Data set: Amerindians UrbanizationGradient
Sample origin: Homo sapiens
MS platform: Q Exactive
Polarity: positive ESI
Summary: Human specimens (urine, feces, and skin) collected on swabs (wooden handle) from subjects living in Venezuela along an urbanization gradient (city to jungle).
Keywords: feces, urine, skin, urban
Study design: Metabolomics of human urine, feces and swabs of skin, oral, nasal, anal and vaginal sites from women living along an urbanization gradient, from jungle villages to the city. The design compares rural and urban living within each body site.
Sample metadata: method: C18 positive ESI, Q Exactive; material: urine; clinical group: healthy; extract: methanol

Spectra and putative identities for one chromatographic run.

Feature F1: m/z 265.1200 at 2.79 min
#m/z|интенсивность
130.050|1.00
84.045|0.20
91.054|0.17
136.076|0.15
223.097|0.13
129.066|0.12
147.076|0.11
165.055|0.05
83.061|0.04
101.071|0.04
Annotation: [M+H]+ of Phenylacetylglutamine (C13H16N2O4); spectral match. C(=O)(O)C(CCC(N)=O)NC(=O)Cc1ccccc1 Regioisomers cannot be ruled out by MS2.
Annotated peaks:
147.076 C5H11N2O3+ (*NC(CCC(N)=O)C(=O)O)
136.076 C8H10NO+ (*NC(=O)Cc1ccccc1)
130.050 C5H8NO3+ (*C(CCC(N)=O)C(=O)O)
129.066 C5H9N2O2+
101.071 C4H9N2O+
91.054 C7H7+ benzyl/tropylium
84.045 C4H6NO+
83.061 C4H7N2+

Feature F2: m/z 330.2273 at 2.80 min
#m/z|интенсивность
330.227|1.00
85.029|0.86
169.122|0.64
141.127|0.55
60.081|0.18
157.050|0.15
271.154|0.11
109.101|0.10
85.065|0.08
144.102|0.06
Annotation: Lipid: CAR 10:1;O (C17H31NO5, [M+H]+). The places of the oxygens and of any double bond are not determined.
Annotated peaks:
330.227 C17H32NO5+ (precursor)
271.154 C14H23O5+ (loss of C3H9N)
169.122 C10H17O2+
157.050 C7H9O4+
144.102 C7H14NO2+
141.127 C9H17O+
109.101 C8H13+
85.065 C5H9O+
85.029 C4H5O2+
60.081 C3H10N+

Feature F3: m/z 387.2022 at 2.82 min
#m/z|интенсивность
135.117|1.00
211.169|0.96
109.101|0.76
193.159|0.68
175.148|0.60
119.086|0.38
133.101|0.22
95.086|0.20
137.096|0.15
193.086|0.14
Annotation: C19H31O8+; most likely C19H30O8 as [M+H]+. No structure assigned. Estimated probability 0.96.
Annotated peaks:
211.169 C13H23O2+
193.159 C13H21O+
193.086 C11H13O3+
175.148 C13H19+
137.096 C9H13O+
135.117 C10H15+
133.101 C10H13+
119.086 C9H11+
109.101 C8H13+
95.086 C7H11+

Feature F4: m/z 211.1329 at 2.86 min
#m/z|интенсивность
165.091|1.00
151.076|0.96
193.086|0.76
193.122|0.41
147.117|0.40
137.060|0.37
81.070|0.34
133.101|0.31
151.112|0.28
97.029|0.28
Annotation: Composition C12H19O3+; not identified further. Estimated probability 1.00.
Annotated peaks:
193.122 C12H17O2+ (loss of H2O)
165.091 C10H13O2+ (loss of C2H6O)
151.112 C10H15O+ (loss of C2H4O2)
151.076 C9H11O2+ (loss of C3H8O)
147.117 C11H15+ (loss of CH2O2 + H2O)
137.060 C8H9O2+ (loss of C4H10O)
133.101 C10H13+ (loss of C2H6O3)
97.029 C5H5O2+
81.070 C6H9+

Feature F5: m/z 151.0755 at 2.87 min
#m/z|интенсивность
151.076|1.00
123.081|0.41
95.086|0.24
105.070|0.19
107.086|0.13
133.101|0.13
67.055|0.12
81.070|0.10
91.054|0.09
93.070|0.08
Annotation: Composition C9H11O2+; not identified further. Estimated probability 1.00.
Annotated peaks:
151.076 C9H11O2+ (precursor)
123.081 C8H11O+ (loss of CO)
107.086 C8H11+ (loss of CO2)
105.070 C8H9+ (loss of CH2O2)
95.086 C7H11+ (loss of C2O2)
93.070 C7H9+ (loss of C2H2O2)
91.054 C7H7+ (loss of C2H4O2)
81.070 C6H9+ (loss of C3H2O2)
67.055 C5H7+ (loss of C4H4O2)

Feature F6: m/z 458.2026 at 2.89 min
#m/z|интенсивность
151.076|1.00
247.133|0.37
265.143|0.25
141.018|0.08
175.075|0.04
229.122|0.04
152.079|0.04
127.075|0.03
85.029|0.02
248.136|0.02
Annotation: C21H32NO10+; most likely C21H28O10 as [M+NH4]+. No structure assigned. Estimated probability 1.00.
Possible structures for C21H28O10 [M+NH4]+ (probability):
gamma-CEHC glucuronide, Cc1c(OC2OC(C(=O)O)C(O)C(O)C2O)cc2c(c1C)OC(C)(CCC(=O)O)CC2: 0.45
other: 0.55
Annotated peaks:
265.143 C15H21O4+
247.133 C15H19O3+
175.075 C11H11O2+
151.076 C9H11O2+
141.018 C6H5O4+

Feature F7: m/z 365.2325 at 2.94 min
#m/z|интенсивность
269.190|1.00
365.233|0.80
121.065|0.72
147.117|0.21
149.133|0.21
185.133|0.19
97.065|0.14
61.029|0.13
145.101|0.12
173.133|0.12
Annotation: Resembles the [M+H]+ spectrum of Hydrocortisone (CC12CCC(=O)C=C1CCC1C2C(O)CC2(C)C1CCC2(O)C(=O)CO, m/z 363.2166); the precursor differs by +H2. 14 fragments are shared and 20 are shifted. Ion C21H33O5+, neutral C21H32O5. The scaffold is a hypothesis.
Annotated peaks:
365.233 C21H33O5+ (precursor)
269.190 C19H25O+ (loss of C2H8O4)
185.133 C14H17+
173.133 C13H17+
149.133 C11H17+
147.117 C11H15+
145.101 C11H13+
121.065 C8H9O+
97.065 C6H9O+

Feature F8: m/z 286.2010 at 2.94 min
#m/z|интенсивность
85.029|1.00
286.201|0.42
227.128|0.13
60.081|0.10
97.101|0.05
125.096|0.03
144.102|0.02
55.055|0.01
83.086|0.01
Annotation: Composition C15H28NO4+; not identified further. Likely class: Fatty Acyls. Estimated probability 1.00.
Annotated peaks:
286.201 C15H28NO4+ (precursor)
227.128 C12H19O4+ (loss of C3H9N)
97.101 C7H13+
85.029 C4H5O2+
60.081 C3H10N+

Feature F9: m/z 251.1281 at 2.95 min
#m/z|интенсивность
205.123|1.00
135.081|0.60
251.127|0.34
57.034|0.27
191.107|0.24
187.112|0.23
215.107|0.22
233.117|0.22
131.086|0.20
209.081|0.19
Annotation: Composition C14H19O4+; not identified further. Estimated probability 1.00.
Annotated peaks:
251.127 C14H19O4+ (precursor)
233.117 C14H17O3+ (loss of H2O)
215.107 C14H15O2+ (loss of 2 H2O)
209.081 C11H13O4+ (loss of C3H6)
205.123 C13H17O2+ (loss of CH2O2)
191.107 C12H15O2+ (loss of C2H4O2)
187.112 C13H15O+ (loss of CH2O2 + H2O)
135.081 C9H11O+
131.086 C10H11+
57.034 C3H5O+

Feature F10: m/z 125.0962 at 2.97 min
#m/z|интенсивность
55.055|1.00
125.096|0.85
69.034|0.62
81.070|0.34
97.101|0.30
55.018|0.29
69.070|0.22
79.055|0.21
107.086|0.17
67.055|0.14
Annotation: Composition C8H13O+; not identified further. Estimated probability 1.00.
Annotated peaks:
125.096 C8H13O+ (precursor)
107.086 C8H11+ (loss of H2O)
97.101 C7H13+ (loss of CO)
81.070 C6H9+ (loss of C2H4O)
79.055 C6H7+ (loss of C2H6O)
69.070 C5H9+ (loss of C3H4O)
69.034 C4H5O+ (loss of C4H8)
67.055 C5H7+ (loss of C3H6O)
55.055 C4H7+ (loss of C4H6O)
55.018 C3H3O+ (loss of C5H10)

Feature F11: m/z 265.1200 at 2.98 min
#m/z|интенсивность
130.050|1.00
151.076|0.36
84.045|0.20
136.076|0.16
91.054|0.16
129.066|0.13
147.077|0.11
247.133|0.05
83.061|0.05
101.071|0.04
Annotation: [M+H]+ of C13H16N2O4. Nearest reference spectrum Phenylacetylglutamine, NC(=O)CCC(NC(=O)Cc1ccccc1)C(=O)O; the fit is partial, so an isomer is as likely.
Annotated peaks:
147.077 C5H11N2O3+
136.076 C8H10NO+
130.050 C5H8NO3+
129.066 C5H9N2O2+
101.071 C4H9N2O+
91.054 C7H7+
84.045 C4H6NO+
83.061 C4H7N2+

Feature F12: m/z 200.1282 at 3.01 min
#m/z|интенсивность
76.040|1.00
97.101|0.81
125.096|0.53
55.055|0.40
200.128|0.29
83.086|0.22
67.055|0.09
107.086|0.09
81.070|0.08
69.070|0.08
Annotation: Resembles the [M+H-H2O]+ spectrum of 3-hydroxynonanoyl glycine (CCCCCCC(O)CC(=O)NCC(=O)O, m/z 214.1438); the precursor differs by -CH2. (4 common, 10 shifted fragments) That gives C10H18NO3+. Treat the relationship as a lead only.
Annotated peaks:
200.128 C10H18NO3+ (precursor)
125.096 C8H13O+ (loss of C2H5NO2)
107.086 C8H11+ (loss of C2H7NO3)
97.101 C7H13+
83.086 C6H11+
81.070 C6H9+
76.040 C2H6NO2+
69.070 C5H9+
67.055 C5H7+
55.055 C4H7+

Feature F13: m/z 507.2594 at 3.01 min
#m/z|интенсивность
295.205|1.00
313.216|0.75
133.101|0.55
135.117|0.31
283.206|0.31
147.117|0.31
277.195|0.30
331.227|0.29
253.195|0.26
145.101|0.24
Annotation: Composition C27H39O9+; not identified further. Estimated probability 0.92.
Possible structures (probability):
Cortolone-3-glucuronide, CC12CC(OC3OC(C(=O)O)C(O)C(O)C3O)CCC1CCC1C2C(=O)CC2(C)C1CCC2(O)C(O)CO as [M+H-2H2O]+: 0.18
CC12CCC(OC3OC(C(=O)O)C(O)C(O)C3O)CC1CCC1C2C(O)CC2(C)C1CCC2(O)C(=O)CO as [M+H-2H2O]+: 0.11
CC12CC(=O)C3C(CCC4CC(OC5OC(C(=O)O)C(O)C(O)C5O)CCC43C)C1CCC2C(=O)CO as [M+H-H2O]+: 0.06
CC12CC(=O)C3C(CCC4CC(O)CCC43C)C1CCC2C(=O)COC1OC(C(=O)O)C(O)C(O)C1O as [M+H-H2O]+: 0.04
other: 0.61
Annotated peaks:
331.227 C21H31O3+
313.216 C21H29O2+
295.205 C21H27O+
283.206 C20H27O+
277.195 C21H25+
253.195 C19H25+
147.117 C11H15+
145.101 C11H13+
135.117 C10H15+
133.101 C10H13+

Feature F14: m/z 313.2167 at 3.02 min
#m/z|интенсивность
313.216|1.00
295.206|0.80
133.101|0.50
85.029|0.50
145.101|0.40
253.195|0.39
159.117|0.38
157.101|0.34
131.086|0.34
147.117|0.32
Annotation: Composition C21H29O2+; not identified further. Estimated probability 1.00.
Annotated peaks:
313.216 C21H29O2+ (precursor)
295.206 C21H27O+ (loss of H2O)
253.195 C19H25+ (loss of C2H4O2)
159.117 C12H15+
157.101 C12H13+
147.117 C11H15+
145.101 C11H13+
133.101 C10H13+
131.086 C10H11+
85.029 C4H5O2+

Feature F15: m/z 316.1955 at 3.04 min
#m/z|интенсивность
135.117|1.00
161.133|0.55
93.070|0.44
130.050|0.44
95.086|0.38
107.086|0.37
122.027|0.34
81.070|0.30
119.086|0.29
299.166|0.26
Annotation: Composition C16H30NO3S+; not identified further. Estimated probability 0.99.
Annotated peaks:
299.166 C16H27O3S+ (loss of NH3)
161.133 C12H17+
135.117 C10H15+
130.050 C5H8NO3+
122.027 C3H8NO2S+
119.086 C9H11+
107.086 C8H11+
95.086 C7H11+
93.070 C7H9+
81.070 C6H9+

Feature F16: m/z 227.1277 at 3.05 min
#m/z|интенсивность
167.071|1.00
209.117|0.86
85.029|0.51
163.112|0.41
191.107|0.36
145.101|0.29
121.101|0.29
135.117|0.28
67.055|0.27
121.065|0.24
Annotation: C12H19O4+; most likely C12H18O4 as [M+H]+. No structure assigned. Estimated probability 0.90.
Annotated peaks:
209.117 C12H17O3+ (loss of H2O)
191.107 C12H15O2+ (loss of 2 H2O)
167.071 C9H11O3+ (loss of C3H8O)
163.112 C11H15O+ (loss of CH2O2 + H2O)
145.101 C11H13+ (loss of CH6O4)
135.117 C10H15+ (loss of C2H4O4)
121.101 C9H13+
121.065 C8H9O+
85.029 C4H5O2+
67.055 C5H7+

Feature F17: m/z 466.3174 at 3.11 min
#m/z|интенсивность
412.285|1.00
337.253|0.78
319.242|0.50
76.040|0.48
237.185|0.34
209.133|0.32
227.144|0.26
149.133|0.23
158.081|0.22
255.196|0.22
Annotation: [M+H]+, C26H43NO6, CC(CCC(=O)NCC(=O)O)C1CCC2C3C(O)CC4CC(O)CCC4(C)C3CC(O)C12C, glycocholic acid [level 2].
Annotated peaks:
412.285 C26H38NO3+ (loss of 3 H2O)
337.253 C24H33O+
319.242 C24H31+
227.144 C16H19O+
209.133 C16H17+
158.081 C7H12NO3+ (*C(C)CCC(=O)NCC(=O)O)
76.040 C2H6NO2+

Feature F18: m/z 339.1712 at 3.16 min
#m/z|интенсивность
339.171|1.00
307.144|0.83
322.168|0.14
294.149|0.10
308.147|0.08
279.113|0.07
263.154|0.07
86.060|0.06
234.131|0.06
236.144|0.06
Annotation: C20H23N2O3+; most likely C20H22N2O3 as [M+H]+. No structure assigned. Estimated probability 0.97.
Possible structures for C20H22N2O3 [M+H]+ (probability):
CC=C1C[N+]2([O-])CCc3c4n(c5ccccc35)C(C(=O)OC)C1CC42: 0.16
Condylocarpine N-oxide, CC=C1C2CC[N+]3([O-])CCC4(C(=Nc5ccccc54)C2C(=O)OC)C13: 0.16
CC=C1C[N+]2([O-])CCC34C(=C2CC1C3C(=O)OC)N=C1C=CC=CC14: 0.09
other: 0.59
Annotated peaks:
339.171 C20H23N2O3+ (precursor)
322.168 C20H22N2O2+•
307.144 C19H19N2O2+ (loss of CH4O)
294.149 C19H20NO2+ (loss of CH3NO)
279.113 C17H15N2O2+ (loss of C3H8O)
263.154 C18H19N2+ (loss of C2H4O3)
236.144 C17H18N+
86.060 C4H8NO+

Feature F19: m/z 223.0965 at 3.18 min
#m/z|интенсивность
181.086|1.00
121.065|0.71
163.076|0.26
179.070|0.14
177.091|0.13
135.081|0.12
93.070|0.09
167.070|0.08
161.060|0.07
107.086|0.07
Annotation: Composition C12H15O4+; not identified further. Estimated probability 1.00.
Annotated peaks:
181.086 C10H13O3+ (loss of C2H2O)
179.070 C10H11O3+ (loss of C2H4O)
177.091 C11H13O2+ (loss of CH2O2)
167.070 C9H11O3+ (loss of C3H4O)
163.076 C10H11O2+ (loss of C2H4O2)
161.060 C10H9O2+ (loss of C2H6O2)
135.081 C9H11O+ (loss of C3H4O3)
121.065 C8H9O+
107.086 C8H11+
93.070 C7H9+

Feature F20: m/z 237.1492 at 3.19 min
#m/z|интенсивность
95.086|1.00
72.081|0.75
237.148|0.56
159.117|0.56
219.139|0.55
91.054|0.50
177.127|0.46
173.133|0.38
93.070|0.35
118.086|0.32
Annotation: Composition C14H21O3+; not identified further. Estimated probability 1.00.
Annotated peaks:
237.148 C14H21O3+ (precursor)
219.139 C14H19O2+ (loss of H2O)
177.127 C12H17O+ (loss of C2H4O2)
173.133 C13H17+ (loss of CH2O2 + H2O)
159.117 C12H15+ (loss of C2H6O3)
95.086 C7H11+
93.070 C7H9+
91.054 C7H7+

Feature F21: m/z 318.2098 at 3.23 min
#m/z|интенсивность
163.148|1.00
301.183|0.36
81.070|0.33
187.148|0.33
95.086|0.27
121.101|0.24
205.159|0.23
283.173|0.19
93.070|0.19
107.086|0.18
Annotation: C16H32NO3S+; most likely C16H28O3S as [M+NH4]+. No structure assigned. Estimated probability 0.84.
Annotated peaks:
301.183 C16H29O3S+ (loss of NH3)
283.173 C16H27O2S+ (loss of H2O + NH3)
205.159 C14H21O+
187.148 C14H19+
163.148 C12H19+
121.101 C9H13+
107.086 C8H11+
95.086 C7H11+
93.070 C7H9+
81.070 C6H9+

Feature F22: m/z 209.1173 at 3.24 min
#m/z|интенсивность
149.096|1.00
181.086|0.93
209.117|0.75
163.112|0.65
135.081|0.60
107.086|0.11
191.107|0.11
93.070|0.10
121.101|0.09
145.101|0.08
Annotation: Composition C12H17O3+; not identified further. Estimated probability 0.99.
Annotated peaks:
209.117 C12H17O3+ (precursor)
191.107 C12H15O2+ (loss of H2O)
181.086 C10H13O3+ (loss of C2H4)
163.112 C11H15O+ (loss of CH2O2)
149.096 C10H13O+ (loss of C2H4O2)
145.101 C11H13+ (loss of CH2O2 + H2O)
135.081 C9H11O+ (loss of C3H6O2)
121.101 C9H13+ (loss of C3H4O3)
107.086 C8H11+
93.070 C7H9+

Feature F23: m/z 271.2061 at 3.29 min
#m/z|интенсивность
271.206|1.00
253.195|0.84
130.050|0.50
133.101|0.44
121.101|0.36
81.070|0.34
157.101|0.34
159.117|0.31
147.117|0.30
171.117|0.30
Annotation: Composition C19H27O+; not identified further. Estimated probability 0.98.
Possible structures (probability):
CC12CCC3C(=CC=C4CCCCC43C)C1CCC2=O as [M+H]+: 0.30
CC12CCC3C(C(O)C=C4CCCCC43C)C1CCC2=O as [M+H-H2O]+: 0.11
Dehydroepiandrosterone, CC12CCC3C(CC=C4CC(O)CCC43C)C1CCC2=O as [M+H-H2O]+: 0.08
CC12CCC3C(CC(O)C4=CCCCC43C)C1CCC2=O as [M+H-H2O]+: 0.03
other: 0.48
Annotated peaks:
271.206 C19H27O+ (precursor)
253.195 C19H25+ (loss of H2O)
171.117 C13H15+
159.117 C12H15+
157.101 C12H13+
147.117 C11H15+
133.101 C10H13+
121.101 C9H13+
81.070 C6H9+

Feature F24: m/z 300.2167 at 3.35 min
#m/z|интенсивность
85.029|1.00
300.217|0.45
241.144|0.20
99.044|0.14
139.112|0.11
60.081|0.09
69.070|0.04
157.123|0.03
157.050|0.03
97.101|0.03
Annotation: Fragments are those of a acylcarnitine. Mass fits CAR 9:1, C16H29NO4, as [M+H]+. The chain is known only by its carbons and double bonds.
Annotated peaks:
300.217 C16H30NO4+ (precursor)
241.144 C13H21O4+ (loss of C3H9N)
139.112 C9H15O+
99.044 C5H7O2+
85.029 C4H5O2+
69.070 C5H9+
60.081 C3H10N+

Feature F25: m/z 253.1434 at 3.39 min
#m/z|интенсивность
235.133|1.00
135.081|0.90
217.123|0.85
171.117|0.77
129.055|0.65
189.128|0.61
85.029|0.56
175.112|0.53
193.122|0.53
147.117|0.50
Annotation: Composition C14H21O4+; not identified further. Estimated probability 1.00.
Annotated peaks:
235.133 C14H19O3+ (loss of H2O)
217.123 C14H17O2+ (loss of 2 H2O)
193.122 C12H17O2+ (loss of C2H4O2)
189.128 C13H17O+ (loss of CH2O2 + H2O)
175.112 C12H15O+ (loss of C2H6O3)
171.117 C13H15+ (loss of CH6O4)
147.117 C11H15+
135.081 C9H11O+
129.055 C6H9O3+
85.029 C4H5O2+

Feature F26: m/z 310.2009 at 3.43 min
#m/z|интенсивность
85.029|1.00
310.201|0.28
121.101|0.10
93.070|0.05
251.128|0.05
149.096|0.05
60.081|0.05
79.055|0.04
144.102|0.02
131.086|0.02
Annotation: CAR 10:3, C17H27NO4, [M+H]+; acylcarnitine by its class-specific fragments.
Annotated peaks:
310.201 C17H28NO4+ (precursor)
251.128 C14H19O4+ (loss of C3H9N)
149.096 C10H13O+
121.101 C9H13+
93.070 C7H9+
85.029 C4H5O2+
79.055 C6H7+
60.081 C3H10N+

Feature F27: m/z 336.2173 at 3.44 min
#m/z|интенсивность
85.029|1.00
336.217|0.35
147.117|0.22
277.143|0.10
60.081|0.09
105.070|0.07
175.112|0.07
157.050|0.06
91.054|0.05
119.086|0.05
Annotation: Composition C19H30NO4+; not identified further. Estimated probability 1.00.
Annotated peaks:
336.217 C19H30NO4+ (precursor)
277.143 C16H21O4+ (loss of C3H9N)
175.112 C12H15O+
157.050 C7H9O4+
147.117 C11H15+
119.086 C9H11+
105.070 C8H9+
91.054 C7H7+
85.029 C4H5O2+
60.081 C3H10N+

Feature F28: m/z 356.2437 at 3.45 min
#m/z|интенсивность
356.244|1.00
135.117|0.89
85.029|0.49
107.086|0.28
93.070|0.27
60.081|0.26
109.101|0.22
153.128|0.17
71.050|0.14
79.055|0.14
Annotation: [M+H]+ of CAR 12:2;O, C19H33NO5 (rule-based lipid annotation). The places of the oxygens and of any double bond are not determined.
Annotated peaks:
356.244 C19H34NO5+ (precursor)
153.128 C10H17O+
135.117 C10H15+
109.101 C8H13+
107.086 C8H11+
93.070 C7H9+
85.029 C4H5O2+
79.055 C6H7+
71.050 C4H7O+
60.081 C3H10N+

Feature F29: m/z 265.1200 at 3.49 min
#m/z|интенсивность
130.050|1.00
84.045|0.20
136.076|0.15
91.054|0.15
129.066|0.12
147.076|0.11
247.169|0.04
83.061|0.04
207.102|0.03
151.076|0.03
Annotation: C13H16N2O4, seen as [M+H]+. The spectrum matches Phenylacetylglutamine, NC(=O)CCC(NC(=O)Cc1ccccc1)C(=O)O (MSI level 2).
Annotated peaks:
147.076 C5H11N2O3+ (*NC(CCC(N)=O)C(=O)O)
136.076 C8H10NO+ (*NC(=O)Cc1ccccc1)
130.050 C5H8NO3+ (*C(CCC(N)=O)C(=O)O)
129.066 C5H9N2O2+
91.054 C7H7+ benzyl/tropylium
84.045 C4H6NO+
83.061 C4H7N2+

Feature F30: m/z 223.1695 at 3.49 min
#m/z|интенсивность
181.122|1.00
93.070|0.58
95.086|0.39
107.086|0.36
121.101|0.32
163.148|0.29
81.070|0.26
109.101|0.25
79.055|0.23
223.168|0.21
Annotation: Composition C14H23O2+; not identified further. Estimated probability 1.00.
Annotated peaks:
223.168 C14H23O2+ (precursor)
181.122 C11H17O2+ (loss of C3H6)
163.148 C12H19+ (loss of C2H4O2)
121.101 C9H13+
109.101 C8H13+
107.086 C8H11+
95.086 C7H11+
93.070 C7H9+
81.070 C6H9+
79.055 C6H7+

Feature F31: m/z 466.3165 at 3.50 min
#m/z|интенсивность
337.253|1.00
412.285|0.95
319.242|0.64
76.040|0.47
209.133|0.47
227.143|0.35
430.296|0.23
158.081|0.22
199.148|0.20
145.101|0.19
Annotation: Putatively glycocholic acid (C26H43NO6, [M+H]+): CC(CCC(=O)NCC(=O)O)C1CCC2C3C(O)CC4CC(O)CCC4(C)C3CC(O)C12C Isomers are not excluded.
Annotated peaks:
430.296 C26H40NO4+ (loss of 2 H2O)
412.285 C26H38NO3+ (loss of 3 H2O)
337.253 C24H33O+
319.242 C24H31+
227.143 C16H19O+
209.133 C16H17+
199.148 C15H19+
158.081 C7H12NO3+ (*C(C)CCC(=O)NCC(=O)O)
145.101 C11H13+
76.040 C2H6NO2+

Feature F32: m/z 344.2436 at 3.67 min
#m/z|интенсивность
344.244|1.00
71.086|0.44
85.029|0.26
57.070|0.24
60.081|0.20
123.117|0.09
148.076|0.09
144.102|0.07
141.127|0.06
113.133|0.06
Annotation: Level 3: CAR 11:1;O | C18H33NO5 | [M+H]+. The places of the oxygens and of any double bond are not determined.
Annotated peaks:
344.244 C18H34NO5+ (precursor)
148.076 C9H10NO+
144.102 C7H14NO2+
141.127 C9H17O+
123.117 C9H15+
113.133 C8H17+
85.029 C4H5O2+
71.086 C5H11+
60.081 C3H10N+
57.070 C4H9+

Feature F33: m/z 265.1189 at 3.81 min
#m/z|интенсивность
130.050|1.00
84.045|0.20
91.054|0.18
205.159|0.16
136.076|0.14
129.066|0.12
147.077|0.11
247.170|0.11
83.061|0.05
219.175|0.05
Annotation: Formula C13H16N2O4, ion [M+H]+. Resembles Phenylacetylglutamine (NC(=O)CCC(NC(=O)Cc1ccccc1)C(=O)O) but not peak for peak; possibly an isomer.
Annotated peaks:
147.077 C5H11N2O3+
136.076 C8H10NO+
130.050 C5H8NO3+
129.066 C5H9N2O2+
91.054 C7H7+
84.045 C4H6NO+
83.061 C4H7N2+

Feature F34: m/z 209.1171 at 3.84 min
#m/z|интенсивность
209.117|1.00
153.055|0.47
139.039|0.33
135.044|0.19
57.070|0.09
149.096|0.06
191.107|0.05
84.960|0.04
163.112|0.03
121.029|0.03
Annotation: Composition C12H17O3+; not identified further. Estimated probability 1.00.
Annotated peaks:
209.117 C12H17O3+ (precursor)
191.107 C12H15O2+ (loss of H2O)
163.112 C11H15O+ (loss of CH2O2)
153.055 C8H9O3+ (loss of C4H8)
149.096 C10H13O+ (loss of C2H4O2)
139.039 C7H7O3+ (loss of C5H10)
135.044 C8H7O2+ (loss of C4H10O)
121.029 C7H5O2+ (loss of C5H12O)
57.070 C4H9+

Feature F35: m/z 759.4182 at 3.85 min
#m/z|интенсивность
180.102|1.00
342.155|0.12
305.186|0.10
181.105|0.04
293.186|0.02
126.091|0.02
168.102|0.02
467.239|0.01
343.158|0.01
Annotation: Not annotated.

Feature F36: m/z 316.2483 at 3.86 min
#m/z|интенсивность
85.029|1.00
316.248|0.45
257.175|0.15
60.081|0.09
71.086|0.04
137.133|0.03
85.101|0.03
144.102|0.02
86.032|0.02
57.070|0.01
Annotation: CAR 10:0, C17H33NO4, [M+H]+ (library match).
Annotated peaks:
316.248 C17H34NO4+ (precursor)
257.175 C14H25O4+ (loss of C3H9N)
144.102 C7H14NO2+
85.101 C6H13+
85.029 C4H5O2+
71.086 C5H11+
60.081 C3H10N+
57.070 C4H9+

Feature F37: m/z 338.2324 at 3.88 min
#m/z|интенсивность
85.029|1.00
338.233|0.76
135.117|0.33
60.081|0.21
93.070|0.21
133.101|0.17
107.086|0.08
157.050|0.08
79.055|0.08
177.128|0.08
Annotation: Lipid: CAR 12:3 (C19H31NO4, [M+H]+). Double-bond position and branching are not determined.
Annotated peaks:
338.233 C19H32NO4+ (precursor)
177.128 C12H17O+
157.050 C7H9O4+
135.117 C10H15+
133.101 C10H13+
107.086 C8H11+
93.070 C7H9+
85.029 C4H5O2+
79.055 C6H7+
60.081 C3H10N+

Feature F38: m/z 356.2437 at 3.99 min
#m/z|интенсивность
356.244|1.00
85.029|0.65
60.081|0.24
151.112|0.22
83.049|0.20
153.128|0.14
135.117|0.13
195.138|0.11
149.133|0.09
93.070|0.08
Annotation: Level 3: CAR 12:2;O | C19H33NO5 | [M+H]+. Only the carbons, unsaturation and extra oxygens of the chain are known.
Annotated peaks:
356.244 C19H34NO5+ (precursor)
195.138 C12H19O2+
153.128 C10H17O+
151.112 C10H15O+
149.133 C11H17+
135.117 C10H15+
93.070 C7H9+
85.029 C4H5O2+
83.049 C5H7O+
60.081 C3H10N+
